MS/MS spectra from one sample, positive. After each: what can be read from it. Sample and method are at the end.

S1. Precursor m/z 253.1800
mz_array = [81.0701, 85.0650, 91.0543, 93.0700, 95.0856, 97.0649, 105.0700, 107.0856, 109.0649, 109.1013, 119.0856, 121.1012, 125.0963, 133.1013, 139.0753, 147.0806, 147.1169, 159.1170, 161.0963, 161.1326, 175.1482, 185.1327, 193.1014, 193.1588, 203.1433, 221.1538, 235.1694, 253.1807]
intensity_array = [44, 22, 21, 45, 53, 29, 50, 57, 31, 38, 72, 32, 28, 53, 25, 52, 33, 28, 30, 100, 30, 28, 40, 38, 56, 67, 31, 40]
Peaks explained: 161.1326 C12H17+, 119.0856 C9H11+. Composition C15H25O3+; not identified further. Retention 10.3 min.

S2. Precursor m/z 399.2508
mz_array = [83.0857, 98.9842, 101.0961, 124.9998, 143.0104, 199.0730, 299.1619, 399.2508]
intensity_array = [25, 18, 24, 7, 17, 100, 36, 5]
Peaks explained: 299.1619 C12H28O6P+, 199.0730 C6H16O5P+, 83.0857 C6H11+. Neutral formula C18H39O7P ([M+H]+); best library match Tri(butoxyethyl)phosphate, SMILES CCCCOCCOP(=O)(OCCOCCCC)OCCOCCCC. Class: Organic acids and derivatives > Organic phosphoric acids and derivatives. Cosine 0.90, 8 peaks. Retention 10.5 min.

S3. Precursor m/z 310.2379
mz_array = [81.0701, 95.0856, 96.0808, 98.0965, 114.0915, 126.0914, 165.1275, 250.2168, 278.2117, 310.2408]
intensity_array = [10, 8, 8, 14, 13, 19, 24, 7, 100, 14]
Composition C18H32NO3+; not identified further. Retention 10.3 min.

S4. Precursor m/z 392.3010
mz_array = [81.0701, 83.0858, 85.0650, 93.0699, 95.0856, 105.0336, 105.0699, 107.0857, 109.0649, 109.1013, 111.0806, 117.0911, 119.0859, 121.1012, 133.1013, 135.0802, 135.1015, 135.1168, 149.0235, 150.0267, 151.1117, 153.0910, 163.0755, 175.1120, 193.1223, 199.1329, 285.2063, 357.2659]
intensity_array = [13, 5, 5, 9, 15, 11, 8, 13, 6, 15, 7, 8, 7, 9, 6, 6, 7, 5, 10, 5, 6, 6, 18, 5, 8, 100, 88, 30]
Main product ions: 199.1329 C11H19O3+, 163.0755 C10H11O2+, 109.1013 C8H13+, 95.0856 C7H11+. Ion C20H42NO6+, likely [M+NH4]+ of C20H38O6; structure open. Retention 10.3 min.

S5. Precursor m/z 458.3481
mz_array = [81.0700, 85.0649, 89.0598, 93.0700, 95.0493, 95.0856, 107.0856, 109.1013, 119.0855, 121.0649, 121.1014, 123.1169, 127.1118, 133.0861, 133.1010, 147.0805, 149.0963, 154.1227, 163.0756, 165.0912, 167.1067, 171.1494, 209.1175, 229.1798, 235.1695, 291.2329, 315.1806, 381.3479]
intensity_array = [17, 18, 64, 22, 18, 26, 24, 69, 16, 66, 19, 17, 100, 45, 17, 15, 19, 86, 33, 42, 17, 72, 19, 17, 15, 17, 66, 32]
Composition C25H48NO6+; not identified further. Retention 10.9 min.

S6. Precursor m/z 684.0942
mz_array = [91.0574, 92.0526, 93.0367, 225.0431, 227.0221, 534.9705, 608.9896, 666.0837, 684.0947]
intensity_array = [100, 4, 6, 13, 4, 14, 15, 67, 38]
Unassigned. Retention 10.2 min.

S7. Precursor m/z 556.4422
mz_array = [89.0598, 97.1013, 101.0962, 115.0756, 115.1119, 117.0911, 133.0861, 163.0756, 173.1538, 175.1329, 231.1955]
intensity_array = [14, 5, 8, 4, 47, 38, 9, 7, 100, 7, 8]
Ion C28H62NO9+, likely [M+NH4]+ of C28H58O9; structure open. Likely class: Organooxygen compounds. Retention 10.6 min.

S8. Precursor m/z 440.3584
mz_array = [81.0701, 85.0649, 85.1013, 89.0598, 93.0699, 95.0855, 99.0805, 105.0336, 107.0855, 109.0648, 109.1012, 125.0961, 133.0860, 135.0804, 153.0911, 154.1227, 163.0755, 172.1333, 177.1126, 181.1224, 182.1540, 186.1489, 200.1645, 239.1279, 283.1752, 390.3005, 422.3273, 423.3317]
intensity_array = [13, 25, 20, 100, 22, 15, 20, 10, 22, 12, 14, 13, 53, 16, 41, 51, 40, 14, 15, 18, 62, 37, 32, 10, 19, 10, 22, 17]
Fragment formulas: 182.1540 C11H20NO+, 163.0755 C10H11O2+, 154.1227 C9H16NO+, 153.0911 C9H13O2+, 133.0860 C6H13O3+, 89.0598 C4H9O2+. Composition C22H50NO7+; not identified further. Likely class: Organooxygen compounds. Retention 10.4 min.

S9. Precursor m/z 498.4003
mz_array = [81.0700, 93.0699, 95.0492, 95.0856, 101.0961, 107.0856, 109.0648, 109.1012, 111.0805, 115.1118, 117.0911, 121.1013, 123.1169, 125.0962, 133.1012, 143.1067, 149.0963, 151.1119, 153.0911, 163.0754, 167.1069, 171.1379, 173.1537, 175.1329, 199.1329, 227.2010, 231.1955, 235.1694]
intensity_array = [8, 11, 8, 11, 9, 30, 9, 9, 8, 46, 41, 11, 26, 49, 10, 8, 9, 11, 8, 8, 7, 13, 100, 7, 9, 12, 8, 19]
Ion C25H56NO8+, likely [M+NH4]+ of C25H52O8; structure open. Retention 10.4 min.
Chance of each structure for C25H52O8 [M+NH4]+: CCCCOCC(C)OCC(C)OCC(C)OCC(C)OCC(C)OCC(C)OCC(C)O 19%; CCCCOC(C)COC(C)COC(C)COC(C)COC(C)COC(C)COC(C)CO 5%; none of these 76%

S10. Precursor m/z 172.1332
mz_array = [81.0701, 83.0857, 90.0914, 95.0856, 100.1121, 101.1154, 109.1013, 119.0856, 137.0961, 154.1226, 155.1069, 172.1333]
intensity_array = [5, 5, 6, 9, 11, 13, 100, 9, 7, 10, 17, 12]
Fragment formulas: 155.1069 C9H15O2+, 154.1226 C9H16NO+, 109.1013 C8H13+. Composition C9H18NO2+; not identified further. Retention 10.8 min.

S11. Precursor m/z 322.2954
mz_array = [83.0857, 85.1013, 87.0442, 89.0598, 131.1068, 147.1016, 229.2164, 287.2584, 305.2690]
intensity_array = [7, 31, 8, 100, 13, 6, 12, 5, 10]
Ion C17H40NO4+, likely [M+NH4]+ of C17H36O4; structure open. Likely class: Organooxygen compounds. Retention 10.7 min.
Chance of each structure for C17H36O4 [M+NH4]+: CCCCCCCCCCOCCOCCOCC(C)O (in silico) 16%; none of these 84%

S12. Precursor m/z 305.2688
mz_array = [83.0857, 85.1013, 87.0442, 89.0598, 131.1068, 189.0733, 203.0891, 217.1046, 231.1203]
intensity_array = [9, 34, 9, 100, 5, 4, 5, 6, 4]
Ion C17H37O4+, likely [M+H]+ of C17H36O4; structure open. Likely class: Organooxygen compounds. Retention 10.7 min.
Chance of each structure for C17H36O4 [M+H]+: CCCCCCCCCCOCCOCCOCC(C)O (in silico) 17%; CCCCCCCCCCOCCOCCOCCCO (in silico) 3%; none of these 80%

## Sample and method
Source given for the study: environmental samples
Acquired on: Q Exactive
Study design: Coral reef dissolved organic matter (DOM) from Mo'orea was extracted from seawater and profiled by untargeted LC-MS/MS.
Material: seawater DOM (PPL extract)
Method: Q Exactive LC-MS/MS, PPL extract
Setting: coral reef, Mo'orea
Dataset: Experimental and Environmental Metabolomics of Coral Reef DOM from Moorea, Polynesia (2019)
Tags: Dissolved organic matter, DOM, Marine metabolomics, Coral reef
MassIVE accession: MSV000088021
